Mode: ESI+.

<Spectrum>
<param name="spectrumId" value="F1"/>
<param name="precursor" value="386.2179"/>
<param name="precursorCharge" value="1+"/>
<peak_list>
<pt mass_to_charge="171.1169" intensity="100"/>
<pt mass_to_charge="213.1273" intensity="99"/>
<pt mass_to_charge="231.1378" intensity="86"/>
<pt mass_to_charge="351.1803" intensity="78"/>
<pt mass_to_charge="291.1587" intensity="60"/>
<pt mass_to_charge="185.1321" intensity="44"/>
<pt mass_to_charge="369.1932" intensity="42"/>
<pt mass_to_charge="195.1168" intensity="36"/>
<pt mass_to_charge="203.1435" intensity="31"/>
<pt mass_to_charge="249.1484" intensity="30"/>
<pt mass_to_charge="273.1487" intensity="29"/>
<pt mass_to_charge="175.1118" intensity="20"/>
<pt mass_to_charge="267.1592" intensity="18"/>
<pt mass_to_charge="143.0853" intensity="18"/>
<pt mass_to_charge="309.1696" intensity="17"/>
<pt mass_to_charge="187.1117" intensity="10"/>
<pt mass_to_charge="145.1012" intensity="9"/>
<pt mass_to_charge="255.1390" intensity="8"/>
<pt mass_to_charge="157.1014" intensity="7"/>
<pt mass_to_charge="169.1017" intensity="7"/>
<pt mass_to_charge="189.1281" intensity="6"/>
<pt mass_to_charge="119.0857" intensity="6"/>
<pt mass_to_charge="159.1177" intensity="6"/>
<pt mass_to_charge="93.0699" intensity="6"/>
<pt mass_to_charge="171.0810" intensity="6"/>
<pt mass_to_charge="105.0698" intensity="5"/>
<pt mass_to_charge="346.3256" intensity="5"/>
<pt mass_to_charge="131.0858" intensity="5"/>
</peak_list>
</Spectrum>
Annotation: C19H32NO7+; most likely C19H28O7 as [M+NH4]+. No structure assigned. Class: Prenol lipids. (p = 1.00). RT = 491 s.
Peaks: 351.1803: C19H27O6+ loss of H2O + NH3; 309.1696: C17H25O5+ loss of C2H7NO2; 291.1587: C17H23O4+ loss of C2H9NO3; 273.1487: C17H21O3+ loss of C2H11NO4; 267.1592: C15H23O4+ loss of C4H9NO3; 255.1390: C17H19O2+ loss of C2H13NO5; 249.1484: C15H21O3+ loss of C4H11NO4; 203.1435: C14H19O+ loss of C5H13NO6; 195.1168: C15H15+ loss of C4H17NO7; 189.1281: C13H17O+ loss of C6H15NO6; 187.1117: C13H15O+ loss of C6H17NO6; 185.1321: C14H17+; 175.1118: C12H15O+; 171.1169: C13H15+; 171.0810: C12H11O+; 169.1017: C13H13+; 159.1177: C12H15+; 157.1014: C12H13+; 145.1012: C11H13+; 143.0853: C11H11+; 131.0858: C10H11+; 119.0857: C9H11+; 105.0698: C8H9+; 93.0699: C7H9+

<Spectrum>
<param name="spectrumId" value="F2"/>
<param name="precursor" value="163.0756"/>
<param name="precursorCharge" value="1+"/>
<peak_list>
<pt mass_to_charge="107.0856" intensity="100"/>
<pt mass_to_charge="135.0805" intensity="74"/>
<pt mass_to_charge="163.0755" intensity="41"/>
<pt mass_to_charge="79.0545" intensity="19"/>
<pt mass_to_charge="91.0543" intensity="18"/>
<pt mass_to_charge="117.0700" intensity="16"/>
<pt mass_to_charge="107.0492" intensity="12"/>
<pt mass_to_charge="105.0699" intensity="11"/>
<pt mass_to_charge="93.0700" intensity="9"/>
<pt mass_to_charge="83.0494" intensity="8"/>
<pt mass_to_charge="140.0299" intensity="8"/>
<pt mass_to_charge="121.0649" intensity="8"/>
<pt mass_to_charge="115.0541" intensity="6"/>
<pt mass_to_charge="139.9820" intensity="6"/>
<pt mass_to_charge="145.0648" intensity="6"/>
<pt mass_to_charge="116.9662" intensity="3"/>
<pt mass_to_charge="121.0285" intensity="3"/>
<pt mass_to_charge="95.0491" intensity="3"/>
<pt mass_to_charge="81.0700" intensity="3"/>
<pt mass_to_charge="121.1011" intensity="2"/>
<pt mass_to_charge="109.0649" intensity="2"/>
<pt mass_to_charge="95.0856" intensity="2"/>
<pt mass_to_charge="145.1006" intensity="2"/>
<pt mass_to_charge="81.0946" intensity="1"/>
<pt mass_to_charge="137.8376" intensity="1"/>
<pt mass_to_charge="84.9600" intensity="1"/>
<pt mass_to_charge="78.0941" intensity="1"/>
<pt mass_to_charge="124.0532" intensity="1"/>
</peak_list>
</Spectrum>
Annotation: The ion is C10H11O2+. (p = 1.00). RT = 493 s.
Peaks: 163.0755: C10H11O2+ precursor; 145.0648: C10H9O+ loss of H2O; 135.0805: C9H11O+ loss of CO; 121.0649: C8H9O+ loss of C2H2O; 117.0700: C9H9+ loss of CH2O2; 115.0541: C9H7+ loss of CH4O2; 107.0856: C8H11+ loss of C2O2; 107.0492: C7H7O+ loss of C3H4O; 105.0699: C8H9+ loss of C2H2O2; 93.0700: C7H9+ loss of C3H2O2; 91.0543: C7H7+ loss of C3H4O2; 83.0494: C5H7O+ loss of C5H4O; 79.0545: C6H7+ loss of C4H4O2

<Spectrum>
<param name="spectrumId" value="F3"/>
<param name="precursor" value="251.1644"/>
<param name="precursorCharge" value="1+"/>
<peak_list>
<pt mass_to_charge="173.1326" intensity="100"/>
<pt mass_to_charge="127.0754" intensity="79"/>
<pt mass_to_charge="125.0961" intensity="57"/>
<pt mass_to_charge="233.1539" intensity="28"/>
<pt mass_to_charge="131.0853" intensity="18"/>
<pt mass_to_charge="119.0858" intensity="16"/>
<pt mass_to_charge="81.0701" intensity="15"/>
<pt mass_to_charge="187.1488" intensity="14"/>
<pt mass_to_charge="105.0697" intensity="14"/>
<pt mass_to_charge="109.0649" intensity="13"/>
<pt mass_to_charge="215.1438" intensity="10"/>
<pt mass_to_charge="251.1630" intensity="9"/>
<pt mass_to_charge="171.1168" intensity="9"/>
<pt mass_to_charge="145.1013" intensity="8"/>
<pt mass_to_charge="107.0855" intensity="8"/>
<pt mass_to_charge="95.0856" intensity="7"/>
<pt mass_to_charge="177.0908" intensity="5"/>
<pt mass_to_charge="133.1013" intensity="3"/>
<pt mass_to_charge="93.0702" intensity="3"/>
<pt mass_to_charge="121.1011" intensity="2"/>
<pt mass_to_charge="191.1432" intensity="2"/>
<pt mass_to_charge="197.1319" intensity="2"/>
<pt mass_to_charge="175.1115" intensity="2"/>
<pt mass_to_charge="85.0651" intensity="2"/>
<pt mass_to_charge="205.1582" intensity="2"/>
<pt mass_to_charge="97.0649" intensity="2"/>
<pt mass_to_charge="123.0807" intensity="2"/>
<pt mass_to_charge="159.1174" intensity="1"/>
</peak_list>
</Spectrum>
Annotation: C15H23O3+; most likely C15H22O3 as [M+H]+. No structure assigned. (p = 0.82). RT = 496 s.
Peaks: 251.1630: C15H23O3+ precursor; 233.1539: C15H21O2+ loss of H2O; 215.1438: C15H19O+ loss of 2 H2O; 187.1488: C14H19+ loss of CH2O2 + H2O; 177.0908: C11H13O2+ loss of C4H10O; 173.1326: C13H17+ loss of C2H6O3; 171.1168: C13H15+ loss of C2H8O3; 145.1013: C11H13+ loss of C4H10O3; 131.0853: C10H11+ loss of C5H12O3; 127.0754: C7H11O2+ loss of C8H12O; 125.0961: C8H13O+ loss of C7H10O2; 119.0858: C9H11+ loss of C6H12O3; 109.0649: C7H9O+ loss of C8H14O2; 107.0855: C8H11+ loss of C7H12O3; 105.0697: C8H9+ loss of C7H14O3; 95.0856: C7H11+ loss of C8H12O3; 81.0701: C6H9+ loss of C9H14O3

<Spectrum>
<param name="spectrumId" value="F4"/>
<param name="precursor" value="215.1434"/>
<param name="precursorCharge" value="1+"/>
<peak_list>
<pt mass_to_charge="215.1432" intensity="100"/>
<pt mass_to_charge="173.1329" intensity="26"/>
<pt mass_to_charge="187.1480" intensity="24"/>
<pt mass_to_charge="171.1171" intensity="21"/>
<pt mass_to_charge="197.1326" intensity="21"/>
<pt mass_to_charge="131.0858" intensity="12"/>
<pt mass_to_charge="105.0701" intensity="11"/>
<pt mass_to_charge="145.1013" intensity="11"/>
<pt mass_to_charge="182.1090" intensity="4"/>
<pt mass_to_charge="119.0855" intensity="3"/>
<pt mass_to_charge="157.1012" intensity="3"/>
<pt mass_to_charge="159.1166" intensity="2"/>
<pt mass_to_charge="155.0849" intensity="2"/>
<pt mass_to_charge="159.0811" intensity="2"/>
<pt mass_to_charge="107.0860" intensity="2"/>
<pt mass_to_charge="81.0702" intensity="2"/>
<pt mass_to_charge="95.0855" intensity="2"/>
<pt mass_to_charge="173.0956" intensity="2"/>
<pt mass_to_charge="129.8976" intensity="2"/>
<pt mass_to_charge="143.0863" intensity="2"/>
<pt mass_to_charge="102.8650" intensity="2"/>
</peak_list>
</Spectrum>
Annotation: The ion is C15H19O+. (p = 1.00). RT = 497 s.
Peaks: 215.1432: C15H19O+ precursor; 197.1326: C15H17+ loss of H2O; 187.1480: C14H19+ loss of CO; 182.1090: C14H14+•; 173.1329: C13H17+ loss of C2H2O; 173.0956: C12H13O+ loss of C3H6; 171.1171: C13H15+ loss of C2H4O; 159.1166: C12H15+ loss of C3H4O; 159.0811: C11H11O+ loss of C4H8; 157.1012: C12H13+ loss of C3H6O; 155.0849: C12H11+ loss of C3H8O; 145.1013: C11H13+ loss of C4H6O; 143.0863: C11H11+ loss of C4H8O; 131.0858: C10H11+ loss of C5H8O; 119.0855: C9H11+ loss of C6H8O; 107.0860: C8H11+ loss of C7H8O; 105.0701: C8H9+ loss of C7H10O; 95.0855: C7H11+ loss of C8H8O; 81.0702: C6H9+ loss of C9H10O

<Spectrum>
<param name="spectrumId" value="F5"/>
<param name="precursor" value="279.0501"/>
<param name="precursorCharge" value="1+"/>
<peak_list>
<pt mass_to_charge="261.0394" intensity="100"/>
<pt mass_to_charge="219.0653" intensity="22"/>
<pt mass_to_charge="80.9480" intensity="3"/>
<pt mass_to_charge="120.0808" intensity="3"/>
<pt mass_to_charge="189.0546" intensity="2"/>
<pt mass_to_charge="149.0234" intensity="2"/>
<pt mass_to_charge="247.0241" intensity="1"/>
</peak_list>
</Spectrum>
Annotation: Tentative composition C13H11O7+. (p = 0.79). RT = 499 s.
Peaks: 261.0394: C13H9O6+ loss of H2O

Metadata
Organism: Fusarium culmorum
Acquired on: Q-Exactive
Preparation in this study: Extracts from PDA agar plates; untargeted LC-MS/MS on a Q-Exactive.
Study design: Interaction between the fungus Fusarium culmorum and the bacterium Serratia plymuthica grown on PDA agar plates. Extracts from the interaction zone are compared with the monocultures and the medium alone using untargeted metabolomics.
Treatment: monoculture
Medium: PDA agar
Dataset: Fusarium - Serratia Interaction
Keywords: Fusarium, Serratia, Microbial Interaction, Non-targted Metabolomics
